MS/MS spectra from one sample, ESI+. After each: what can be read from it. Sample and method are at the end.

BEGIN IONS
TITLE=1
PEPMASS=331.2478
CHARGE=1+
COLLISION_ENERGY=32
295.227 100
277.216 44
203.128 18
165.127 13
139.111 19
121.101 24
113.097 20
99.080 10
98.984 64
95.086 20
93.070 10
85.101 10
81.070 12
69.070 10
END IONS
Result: C18H35O5+; most likely C18H34O5 as [M+H]+. No structure assigned. RT = 754 s.
Annotated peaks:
  69.070 C5H9+
  81.070 C6H9+
  85.101 C6H13+
  93.070 C7H9+
  95.086 C7H11+
  99.080 C6H11O+
  113.097 C7H13O+
  121.101 C9H13+
  139.111 C9H15O+
  165.127 C11H17O+
  203.128 C10H19O4+
  277.216 C18H29O2+
  295.227 C18H31O3+

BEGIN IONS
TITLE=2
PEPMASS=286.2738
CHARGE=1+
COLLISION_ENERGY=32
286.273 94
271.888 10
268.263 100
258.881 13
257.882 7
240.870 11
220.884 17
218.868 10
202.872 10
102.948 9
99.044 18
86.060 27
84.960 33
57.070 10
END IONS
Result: C17H36NO2+; most likely C17H35NO2 as [M+H]+. No structure assigned. RT = 757 s.
Annotated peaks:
  57.070 C4H9+
  86.060 C4H8NO+
  99.044 C5H7O2+
  268.263 C17H34NO+
  286.273 C17H36NO2+ (precursor)

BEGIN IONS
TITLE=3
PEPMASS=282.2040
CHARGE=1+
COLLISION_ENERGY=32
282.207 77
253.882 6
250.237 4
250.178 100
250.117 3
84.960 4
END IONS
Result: Unknown. RT = 759 s

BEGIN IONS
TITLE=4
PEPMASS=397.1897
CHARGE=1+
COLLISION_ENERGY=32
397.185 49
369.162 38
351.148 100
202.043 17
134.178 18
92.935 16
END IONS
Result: No confident match or formula. RT = 759 s

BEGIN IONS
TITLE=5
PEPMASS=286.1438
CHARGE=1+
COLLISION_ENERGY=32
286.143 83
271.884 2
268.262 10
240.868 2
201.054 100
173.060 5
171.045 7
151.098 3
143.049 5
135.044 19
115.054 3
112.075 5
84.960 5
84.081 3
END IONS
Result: Level 2: Piperine | C17H19NO3 | [M+H]+ | O=C(C=CC=Cc1ccc2c(c1)OCO2)N1CCCCC1. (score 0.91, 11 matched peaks). RT = 771 s.
Annotated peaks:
  84.081 C5H10N+ tetrahydropyridinium (piperidine type)
  112.075 C6H10NO+ (piece *C(=O)N1CCCCC1)
  115.054 C9H7+
  135.044 C8H7O2+
  143.049 C10H7O+
  173.060 C11H9O2+ (piece *C=CC=Cc1ccc2c(c1)OCO2)
  201.054 C12H9O3+ (piece *C(=O)C=CC=Cc1ccc2c(c1)OCO2)
  286.143 C17H20NO3+ (precursor)

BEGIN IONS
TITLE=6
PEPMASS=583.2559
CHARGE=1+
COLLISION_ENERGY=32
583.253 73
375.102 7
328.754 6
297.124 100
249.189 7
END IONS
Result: The ion is C33H35N4O6+. RT = 783 s.
Annotated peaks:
  297.124 C17H17N2O3+
  375.102 C26H15O3+
  583.253 C33H35N4O6+ (precursor)

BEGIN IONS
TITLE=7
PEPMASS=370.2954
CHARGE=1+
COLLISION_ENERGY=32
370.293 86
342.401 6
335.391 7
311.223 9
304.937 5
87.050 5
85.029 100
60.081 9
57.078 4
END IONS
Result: Level 3: CAR 14:1 | C21H39NO4 | [M+H]+. RT = 783 s.
Annotated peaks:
  60.081 C3H10N+
  85.029 C4H5O2+
  311.223 C18H31O4+
  370.293 C21H40NO4+ (precursor)

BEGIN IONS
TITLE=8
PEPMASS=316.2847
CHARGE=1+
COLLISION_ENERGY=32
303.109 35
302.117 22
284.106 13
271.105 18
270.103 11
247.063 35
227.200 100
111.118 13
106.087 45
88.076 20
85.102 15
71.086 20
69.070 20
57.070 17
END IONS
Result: The ion is C18H38NO3+. Class: Fatty Acyls. RT = 785 s.
Annotated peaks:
  57.070 C4H9+
  69.070 C5H9+
  71.086 C5H11+
  85.102 C6H13+
  88.076 C4H10NO+
  106.087 C4H12NO2+
  111.118 C8H15+
  227.200 C14H27O2+

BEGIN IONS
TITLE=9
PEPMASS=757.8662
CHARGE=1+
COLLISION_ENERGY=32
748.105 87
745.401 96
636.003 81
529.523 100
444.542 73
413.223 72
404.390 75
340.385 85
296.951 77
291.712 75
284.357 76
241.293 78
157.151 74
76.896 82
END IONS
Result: Not annotated. RT = 787 s

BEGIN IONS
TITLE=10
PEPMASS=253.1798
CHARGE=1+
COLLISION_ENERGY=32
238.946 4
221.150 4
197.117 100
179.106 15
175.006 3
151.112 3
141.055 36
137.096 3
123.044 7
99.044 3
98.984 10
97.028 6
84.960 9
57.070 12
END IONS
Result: C15H25O3+; most likely C15H24O3 as [M+H]+. No structure assigned. RT = 789 s.
Annotated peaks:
  57.070 C4H9+
  97.028 C5H5O2+
  123.044 C7H7O2+
  141.055 C7H9O3+
  179.106 C11H15O2+
  197.117 C11H17O3+
Structure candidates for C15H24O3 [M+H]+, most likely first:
  5,7-ditert-butyl-8-oxabicyclo[3.2.1]octane-3,6-dione, CC(C)(C)C1C(=O)C2(C(C)(C)C)CC(=O)CC1O2 0.09
  CC(C)(C)CC(=O)C=CC=CC(=O)OC(C)(C)C (in silico) 0.04
  something else 0.87

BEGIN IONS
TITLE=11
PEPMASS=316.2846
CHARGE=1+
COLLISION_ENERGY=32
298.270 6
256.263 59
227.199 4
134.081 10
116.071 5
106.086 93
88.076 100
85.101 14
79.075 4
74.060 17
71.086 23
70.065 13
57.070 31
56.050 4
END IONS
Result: The ion is C18H38NO3+. RT = 794 s.
Annotated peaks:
  56.050 C3H6N+
  57.070 C4H9+
  70.065 C4H8N+
  71.086 C5H11+
  74.060 C3H8NO+
  85.101 C6H13+
  88.076 C4H10NO+
  106.086 C4H12NO2+
  116.071 C5H10NO2+
  134.081 C5H12NO3+
  256.263 C16H34NO+
Structure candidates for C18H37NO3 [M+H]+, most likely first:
  N,N-bis(2-hydroxyethyl)tetradecanamide, CCCCCCCCCCCCCC(=O)N(CCO)CCO 0.25
  something else 0.75

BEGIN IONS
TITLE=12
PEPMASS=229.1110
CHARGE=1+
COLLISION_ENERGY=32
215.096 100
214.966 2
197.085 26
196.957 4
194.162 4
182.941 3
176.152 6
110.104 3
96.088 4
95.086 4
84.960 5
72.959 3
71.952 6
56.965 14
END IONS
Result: Unknown. RT = 796 s

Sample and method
Organism or sample type: Homo sapiens
Acquired on: Thermo Q Exactive HF-X Orbitrap
Sample metadata: run type: standard; material: NIST SRM 1950 blood plasma; chromatography: Reversed phase; Acquity UPLC HSS T3 C18 (100 x 2.1mm, 1.8um)
Project: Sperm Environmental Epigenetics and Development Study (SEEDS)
